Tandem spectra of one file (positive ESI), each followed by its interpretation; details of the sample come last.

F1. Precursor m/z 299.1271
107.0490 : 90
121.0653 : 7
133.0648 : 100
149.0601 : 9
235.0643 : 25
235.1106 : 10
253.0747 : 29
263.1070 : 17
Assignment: Level 3: C18H18O4 | [M+H]+ | Enterolactone or isomer | O=C1OCC(Cc2cccc(O)c2)C1Cc1cccc(O)c1. Eluted at 3.8 min.

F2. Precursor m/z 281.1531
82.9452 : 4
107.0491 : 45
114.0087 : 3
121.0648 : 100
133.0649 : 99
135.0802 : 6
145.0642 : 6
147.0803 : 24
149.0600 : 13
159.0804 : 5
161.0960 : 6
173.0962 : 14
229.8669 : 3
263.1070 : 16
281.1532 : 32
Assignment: Ion formula C19H21O2+; adduct and structure open. (p = 1.00). Eluted at 3.9 min.

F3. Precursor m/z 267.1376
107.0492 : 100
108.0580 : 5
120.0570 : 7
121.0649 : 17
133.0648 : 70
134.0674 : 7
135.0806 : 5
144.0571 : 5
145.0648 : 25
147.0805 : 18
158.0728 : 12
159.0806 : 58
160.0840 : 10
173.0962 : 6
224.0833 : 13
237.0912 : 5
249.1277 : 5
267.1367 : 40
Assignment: Ion formula C18H19O2+; adduct and structure open. (p = 1.00). Eluted at 4.0 min.

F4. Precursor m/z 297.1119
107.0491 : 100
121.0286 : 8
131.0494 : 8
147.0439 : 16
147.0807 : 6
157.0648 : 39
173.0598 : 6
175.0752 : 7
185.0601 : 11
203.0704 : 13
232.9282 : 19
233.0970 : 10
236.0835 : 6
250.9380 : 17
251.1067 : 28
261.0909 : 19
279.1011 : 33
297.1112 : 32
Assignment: Ion formula C18H17O4+; adduct and structure open. (p = 1.00). Eluted at 4.1 min.

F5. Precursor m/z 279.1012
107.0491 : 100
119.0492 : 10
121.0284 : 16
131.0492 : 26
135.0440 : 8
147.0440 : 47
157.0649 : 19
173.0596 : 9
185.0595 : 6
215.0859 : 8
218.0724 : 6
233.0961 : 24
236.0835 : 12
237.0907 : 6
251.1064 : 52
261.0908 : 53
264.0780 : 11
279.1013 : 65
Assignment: Ion formula C18H15O3+; adduct and structure open. (p = 1.00) Possibly an in-source product of F4. Eluted at 4.1 min.

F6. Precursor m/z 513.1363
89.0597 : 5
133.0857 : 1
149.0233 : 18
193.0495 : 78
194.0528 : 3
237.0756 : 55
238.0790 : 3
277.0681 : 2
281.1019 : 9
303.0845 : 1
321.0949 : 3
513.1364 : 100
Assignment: Ion C24H26NaO11+, likely [M+Na]+ of C24H26O11; structure open. (p = 0.99). Eluted at 4.2 min.

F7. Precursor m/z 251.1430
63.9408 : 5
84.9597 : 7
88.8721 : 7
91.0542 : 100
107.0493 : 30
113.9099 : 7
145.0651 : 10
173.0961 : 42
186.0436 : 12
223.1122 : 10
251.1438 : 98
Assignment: Ion formula C18H19O+; adduct and structure open. (p = 0.94). Eluted at 4.2 min.

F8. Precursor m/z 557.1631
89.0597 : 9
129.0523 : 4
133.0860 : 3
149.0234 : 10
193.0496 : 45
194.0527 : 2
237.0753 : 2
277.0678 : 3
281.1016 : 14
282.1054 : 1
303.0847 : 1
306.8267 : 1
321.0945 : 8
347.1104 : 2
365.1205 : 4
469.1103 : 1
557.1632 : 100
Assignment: Ion C26H30NaO12+, likely [M+Na]+ of C26H30O12; structure open. Class: Carboxylic acids and derivatives. (p = 0.98). Eluted at 4.2 min.
Possible structures for C26H30O12 [M+Na]+ (probability): 0.06 O=C(OCCOCCO)c1ccccc1C(=O)OCCOC(=O)c1ccccc1C(=O)OCCOCCO (in silico) | 0.05 O=C(OCCO)c1ccccc1C(=O)OCCOCCOC(=O)c1ccccc1C(=O)OCCOCCO (in silico) | 0.89 other

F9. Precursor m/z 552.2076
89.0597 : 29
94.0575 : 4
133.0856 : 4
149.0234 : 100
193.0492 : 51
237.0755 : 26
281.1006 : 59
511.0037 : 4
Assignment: Ion C26H34NO12+, likely [M+NH4]+ of C26H30O12; structure open. Class: Carboxylic acids and derivatives. (p = 0.99). Eluted at 4.2 min.

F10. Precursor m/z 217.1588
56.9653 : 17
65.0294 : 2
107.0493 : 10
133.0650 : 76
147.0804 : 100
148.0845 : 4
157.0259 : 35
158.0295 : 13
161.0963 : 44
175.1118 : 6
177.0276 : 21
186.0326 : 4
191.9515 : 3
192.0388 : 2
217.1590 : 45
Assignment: Ion formula C15H21O+; adduct and structure open. (p = 0.98). Eluted at 4.2 min.
Possible structures for C15H22O2 [M+H-H2O]+ (probability): 0.25 aspergillusene A, CC(=CCCC(C)C)c1ccc(CO)cc1O | 0.75 other

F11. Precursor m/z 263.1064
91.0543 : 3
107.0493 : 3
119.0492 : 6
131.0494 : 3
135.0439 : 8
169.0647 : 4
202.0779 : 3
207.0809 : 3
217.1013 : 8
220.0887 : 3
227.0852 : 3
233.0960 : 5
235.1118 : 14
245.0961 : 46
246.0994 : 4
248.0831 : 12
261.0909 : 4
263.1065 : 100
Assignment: Ion formula C18H15O2+; adduct and structure open. (p = 1.00). Eluted at 4.3 min.

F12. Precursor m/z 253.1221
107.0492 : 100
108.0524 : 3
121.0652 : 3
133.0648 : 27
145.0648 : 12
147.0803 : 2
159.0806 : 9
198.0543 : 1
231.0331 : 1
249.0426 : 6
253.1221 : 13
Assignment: Ion formula C17H17O2+; adduct and structure open. (p = 1.00). Eluted at 4.3 min.
Possible structures for C17H16O2 [M+H]+ (probability): 0.05 2,2'-spirobi[1,3-dihydroindene]-5,5'-diol, Oc1ccc2c(c1)CC1(C2)Cc2ccc(O)cc2C1 | 0.04 1,5-bis(4-hydroxyphenyl)-1,4-pentadiene, Oc1ccc(C=CCC=Cc2ccc(O)cc2)cc1 | 0.03 Oc1ccc(CC2CC=Cc3cc(O)ccc32)cc1 | 0.88 other

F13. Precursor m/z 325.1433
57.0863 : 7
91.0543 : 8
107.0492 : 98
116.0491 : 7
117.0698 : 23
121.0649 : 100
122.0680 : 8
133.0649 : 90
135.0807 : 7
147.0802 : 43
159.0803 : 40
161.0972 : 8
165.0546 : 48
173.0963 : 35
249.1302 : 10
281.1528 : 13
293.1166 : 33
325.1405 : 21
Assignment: Ion formula C20H21O4+; adduct and structure open. (p = 0.97). Eluted at 4.3 min.

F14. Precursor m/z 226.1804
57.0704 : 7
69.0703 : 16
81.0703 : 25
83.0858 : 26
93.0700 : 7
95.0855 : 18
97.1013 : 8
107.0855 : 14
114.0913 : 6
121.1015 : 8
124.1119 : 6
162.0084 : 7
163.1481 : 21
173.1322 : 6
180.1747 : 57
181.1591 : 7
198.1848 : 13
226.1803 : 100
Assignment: Ion formula C13H24NO2+; adduct and structure open. (p = 1.00). Eluted at 4.3 min.

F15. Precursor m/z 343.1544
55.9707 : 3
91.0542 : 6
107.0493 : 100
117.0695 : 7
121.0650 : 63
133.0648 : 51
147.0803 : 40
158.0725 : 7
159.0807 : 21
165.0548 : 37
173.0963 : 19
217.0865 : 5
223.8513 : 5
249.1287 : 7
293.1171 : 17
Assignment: Ion formula C20H23O5+; adduct and structure open. (p = 0.95). Eluted at 4.4 min.

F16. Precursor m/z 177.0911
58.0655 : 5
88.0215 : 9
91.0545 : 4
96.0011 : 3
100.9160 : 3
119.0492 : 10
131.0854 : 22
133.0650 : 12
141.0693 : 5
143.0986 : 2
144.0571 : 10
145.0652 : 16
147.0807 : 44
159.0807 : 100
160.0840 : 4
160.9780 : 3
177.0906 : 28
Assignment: Ion formula C11H13O2+; adduct and structure open. (p = 1.00). Eluted at 4.4 min.

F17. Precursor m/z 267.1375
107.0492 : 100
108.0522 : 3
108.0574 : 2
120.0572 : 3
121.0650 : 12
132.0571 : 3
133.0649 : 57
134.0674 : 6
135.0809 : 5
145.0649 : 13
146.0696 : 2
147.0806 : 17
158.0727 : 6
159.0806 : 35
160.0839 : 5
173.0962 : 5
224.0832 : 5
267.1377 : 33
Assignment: Ion formula C18H19O2+; adduct and structure open. (p = 1.00). Eluted at 4.5 min.

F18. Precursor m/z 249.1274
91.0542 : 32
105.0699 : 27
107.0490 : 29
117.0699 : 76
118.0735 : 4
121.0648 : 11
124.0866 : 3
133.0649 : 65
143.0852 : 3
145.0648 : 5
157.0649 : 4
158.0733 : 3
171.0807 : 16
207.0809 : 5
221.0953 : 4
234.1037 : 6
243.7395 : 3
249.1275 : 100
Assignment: Ion formula C18H17O+; adduct and structure open. (p = 1.00). Eluted at 4.6 min.

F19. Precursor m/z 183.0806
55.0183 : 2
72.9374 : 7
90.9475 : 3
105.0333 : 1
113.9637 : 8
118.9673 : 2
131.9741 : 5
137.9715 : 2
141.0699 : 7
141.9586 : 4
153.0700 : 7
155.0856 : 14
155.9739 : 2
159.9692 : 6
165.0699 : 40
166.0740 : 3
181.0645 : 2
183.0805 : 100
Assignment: Ion formula C13H11O+; adduct and structure open. (p = 1.00). Eluted at 4.6 min.
Possible structures for C13H10O [M+H]+ (probability): 0.11 Fluorenol, OC1c2ccccc2-c2ccccc21 | 0.04 1,3-dihydrocyclopenta[b]naphthalen-2-one, O=C1Cc2cc3ccccc3cc2C1 | 0.04 1H-benzo[h]isochromene, C1=Cc2ccc3ccccc3c2CO1 | 0.04 1,3-dihydrophenalen-2-one, O=C1Cc2cccc3cccc(c23)C1 | 0.77 other

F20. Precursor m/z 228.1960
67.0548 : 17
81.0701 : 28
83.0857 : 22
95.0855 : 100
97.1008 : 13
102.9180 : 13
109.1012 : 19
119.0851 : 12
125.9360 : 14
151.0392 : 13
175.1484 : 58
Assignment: Ion formula C13H26NO2+; adduct and structure open. (p = 1.00). Eluted at 4.7 min.

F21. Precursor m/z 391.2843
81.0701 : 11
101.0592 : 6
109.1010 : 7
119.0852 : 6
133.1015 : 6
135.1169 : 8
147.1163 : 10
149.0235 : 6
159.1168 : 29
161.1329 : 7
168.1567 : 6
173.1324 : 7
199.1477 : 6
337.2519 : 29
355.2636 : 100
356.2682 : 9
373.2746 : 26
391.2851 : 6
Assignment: Ion formula C24H39O4+; adduct and structure open. (p = 1.00). Eluted at 4.8 min.

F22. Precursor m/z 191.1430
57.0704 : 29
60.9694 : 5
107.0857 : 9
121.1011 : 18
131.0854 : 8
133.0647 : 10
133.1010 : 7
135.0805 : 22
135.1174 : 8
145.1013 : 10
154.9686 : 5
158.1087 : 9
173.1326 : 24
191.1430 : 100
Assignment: Ion formula C13H19O+; adduct and structure open. (p = 1.00). Eluted at 4.8 min.

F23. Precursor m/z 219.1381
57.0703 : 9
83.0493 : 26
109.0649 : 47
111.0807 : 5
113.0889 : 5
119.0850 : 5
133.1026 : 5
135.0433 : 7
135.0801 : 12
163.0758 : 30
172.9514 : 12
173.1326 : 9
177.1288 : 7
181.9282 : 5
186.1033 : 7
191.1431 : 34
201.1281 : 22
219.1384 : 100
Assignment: Ion formula C14H19O2+; adduct and structure open. (p = 1.00). Eluted at 4.9 min.

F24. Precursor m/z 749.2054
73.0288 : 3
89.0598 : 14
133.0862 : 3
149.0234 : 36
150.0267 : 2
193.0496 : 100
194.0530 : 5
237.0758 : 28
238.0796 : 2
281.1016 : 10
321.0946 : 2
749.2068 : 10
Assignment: Ion C36H38NaO16+, likely [M+Na]+ of C36H38O16; structure open. Class: Carboxylic acids and derivatives. Another ion of the same compound would help confirm this. (p = 0.90). Eluted at 5.0 min.

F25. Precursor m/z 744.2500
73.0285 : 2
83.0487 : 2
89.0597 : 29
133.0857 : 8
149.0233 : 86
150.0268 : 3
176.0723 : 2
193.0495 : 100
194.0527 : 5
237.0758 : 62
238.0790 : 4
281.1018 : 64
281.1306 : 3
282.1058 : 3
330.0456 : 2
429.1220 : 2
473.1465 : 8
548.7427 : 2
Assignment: Ion C36H42NO16+, likely [M+NH4]+ of C36H38O16; structure open. (p = 0.98). Eluted at 5.0 min.

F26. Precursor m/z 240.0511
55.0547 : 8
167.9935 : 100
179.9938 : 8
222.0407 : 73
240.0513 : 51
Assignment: Ion C11H14NOS2+, likely [M+H]+ of C11H13NOS2; structure open. (p = 0.99). Eluted at 5.0 min.
Possible structures for C11H13NOS2 [M+H]+ (probability): 0.23 3-(1,3-benzothiazol-2-ylsulfanyl)butan-2-ol, CC(O)C(C)Sc1nc2ccccc2s1 | 0.16 1-(1,3-benzothiazol-2-ylsulfanyl)butan-2-ol, CCC(O)CSc1nc2ccccc2s1 | 0.05 4-(1,3-benzothiazol-2-ylsulfanyl)butan-2-ol, CC(O)CCSc1nc2ccccc2s1 | 0.56 other

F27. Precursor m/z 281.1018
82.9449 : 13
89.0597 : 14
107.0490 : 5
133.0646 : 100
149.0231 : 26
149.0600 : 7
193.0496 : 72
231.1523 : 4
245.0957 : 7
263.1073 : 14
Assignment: Tentative composition C14H17O6+. (p = 0.51). Eluted at 5.0 min.

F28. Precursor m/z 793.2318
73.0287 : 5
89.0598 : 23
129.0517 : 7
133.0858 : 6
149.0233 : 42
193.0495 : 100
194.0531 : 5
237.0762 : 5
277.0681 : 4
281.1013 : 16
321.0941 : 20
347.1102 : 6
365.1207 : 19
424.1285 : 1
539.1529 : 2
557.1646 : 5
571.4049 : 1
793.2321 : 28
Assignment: Ion C38H42NaO17+, likely [M+Na]+ of C38H42O17; structure open. (p = 0.91). Eluted at 5.0 min.

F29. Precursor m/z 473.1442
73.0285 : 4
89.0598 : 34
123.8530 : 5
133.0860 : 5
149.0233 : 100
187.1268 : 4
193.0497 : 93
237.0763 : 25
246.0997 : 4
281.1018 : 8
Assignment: Tentative composition C24H25O10+. (p = 0.81). Eluted at 5.0 min.

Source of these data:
MS platform: Q Exactive
Run type: standard
Method: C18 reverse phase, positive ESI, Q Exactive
Data set: ONR Primary Bile acids
MassIVE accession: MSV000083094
